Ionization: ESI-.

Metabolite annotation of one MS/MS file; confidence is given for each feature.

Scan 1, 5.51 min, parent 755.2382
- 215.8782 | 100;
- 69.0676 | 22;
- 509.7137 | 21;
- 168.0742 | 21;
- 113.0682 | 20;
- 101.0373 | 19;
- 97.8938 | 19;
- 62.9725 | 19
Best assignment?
Unassigned.

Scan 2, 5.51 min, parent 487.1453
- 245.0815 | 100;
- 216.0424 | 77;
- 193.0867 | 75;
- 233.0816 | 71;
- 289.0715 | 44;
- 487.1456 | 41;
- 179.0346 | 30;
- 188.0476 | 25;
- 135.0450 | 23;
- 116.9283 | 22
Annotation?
Tentative composition C21H27O13-. Confidence 0.83.
Annotated peaks: 487.1456 C21H27O13- (precursor) | 289.0715 C15H13O6- | 245.0815 C14H13O4- | 233.0816 C13H13O4- | 216.0424 C12H8O4-• | 193.0867 C11H13O3- | 188.0476 C11H8O3-• | 179.0346 C9H7O4- | 135.0450 C8H7O2-

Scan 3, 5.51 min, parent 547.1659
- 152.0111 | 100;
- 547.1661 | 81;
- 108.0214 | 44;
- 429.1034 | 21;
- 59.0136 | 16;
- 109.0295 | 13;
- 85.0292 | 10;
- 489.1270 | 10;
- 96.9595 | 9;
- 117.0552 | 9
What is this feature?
Likely formula C23H32O15 ([M-H]-, ion C23H31O15-). Class: Organooxygen compounds. Confidence 0.98.
Chance of each structure for C23H32O15 [M-H]-: CC(C)(O)CC(=O)OCC1(O)COC(OC2C(Oc3ccc(O)c(C(=O)O)c3)OC(CO)C(O)C2O)C1O (in silico) (0.12) | not listed (0.88)
Annotated peaks: 547.1661 C23H31O15- (precursor) | 429.1034 C18H21O12- | 152.0111 C7H4O4-• | 117.0552 C5H9O3- | 109.0295 C6H5O2- | 108.0214 C6H4O2-• | 85.0292 C4H5O2- | 59.0136 C2H3O2-

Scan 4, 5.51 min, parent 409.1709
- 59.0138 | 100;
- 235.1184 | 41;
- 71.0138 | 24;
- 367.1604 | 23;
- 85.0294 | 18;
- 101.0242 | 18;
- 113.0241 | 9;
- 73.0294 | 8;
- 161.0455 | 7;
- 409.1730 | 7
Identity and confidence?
The ion is C17H29O11-. Confidence 1.00.
Annotated peaks: 409.1730 C17H29O11- (precursor) | 367.1604 C15H27O10- (loss of C2H2O) | 235.1184 C10H19O6- | 161.0455 C6H9O5- | 113.0241 C5H5O3- | 101.0242 C4H5O3- | 85.0294 C4H5O2- | 73.0294 C3H5O2- | 71.0138 C3H3O2- | 59.0138 C2H3O2-

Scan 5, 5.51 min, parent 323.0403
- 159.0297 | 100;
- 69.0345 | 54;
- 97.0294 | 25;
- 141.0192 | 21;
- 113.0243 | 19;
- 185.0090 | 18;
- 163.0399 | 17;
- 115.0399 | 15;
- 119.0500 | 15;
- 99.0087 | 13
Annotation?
Tentative composition C14H11O9-. Confidence 0.90.
Annotated peaks: 185.0090 C7H5O6- | 163.0399 C9H7O3- | 159.0297 C6H7O5- | 141.0192 C6H5O4- | 119.0500 C8H7O- | 113.0243 C5H5O3- | 99.0087 C4H3O3- | 97.0294 C5H5O2- | 69.0345 C4H5O-

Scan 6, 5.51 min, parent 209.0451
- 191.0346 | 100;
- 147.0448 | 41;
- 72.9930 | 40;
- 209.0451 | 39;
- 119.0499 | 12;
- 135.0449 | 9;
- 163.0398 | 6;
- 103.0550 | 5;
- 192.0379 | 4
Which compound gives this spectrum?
The ion is C10H9O5-. Possibly formed in the source. Confidence 1.00.
Annotated peaks: 209.0451 C10H9O5- (precursor) | 191.0346 C10H7O4- (loss of H2O) | 163.0398 C9H7O3- (loss of CH2O2) | 147.0448 C9H7O2- (loss of CH2O3) | 135.0449 C8H7O2- (loss of C2H2O3) | 119.0499 C8H7O- (loss of C2H2O4) | 103.0550 C8H7- | 72.9930 C2HO3-

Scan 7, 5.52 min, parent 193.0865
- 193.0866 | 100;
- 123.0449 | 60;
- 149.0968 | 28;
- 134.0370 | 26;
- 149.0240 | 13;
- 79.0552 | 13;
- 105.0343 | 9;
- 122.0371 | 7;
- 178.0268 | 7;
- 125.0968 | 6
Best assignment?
The ion is C11H13O3-. Confidence 1.00. May be an in-source fragment of 2.
Annotated peaks: 193.0866 C11H13O3- (precursor) | 149.0968 C10H13O- (loss of CO2) | 149.0240 C8H5O3- (loss of C3H8) | 134.0370 C8H6O2-• | 123.0449 C7H7O2- (loss of C4H6O) | 122.0371 C7H6O2-• | 105.0343 C7H5O- (loss of C4H8O2) | 79.0552 C6H7-

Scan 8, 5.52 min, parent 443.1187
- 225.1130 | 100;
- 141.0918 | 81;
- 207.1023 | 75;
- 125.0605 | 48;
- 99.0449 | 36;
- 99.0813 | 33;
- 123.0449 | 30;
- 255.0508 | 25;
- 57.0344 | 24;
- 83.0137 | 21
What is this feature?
Tentative composition C19H23O12-. Confidence 0.82.
Annotated peaks: 255.0508 C11H11O7- | 225.1130 C12H17O4- | 207.1023 C12H15O3- | 141.0918 C8H13O2- | 125.0605 C7H9O2- | 123.0449 C7H7O2- | 99.0813 C6H11O- | 99.0449 C5H7O2- | 83.0137 C4H3O2- | 57.0344 C3H5O-
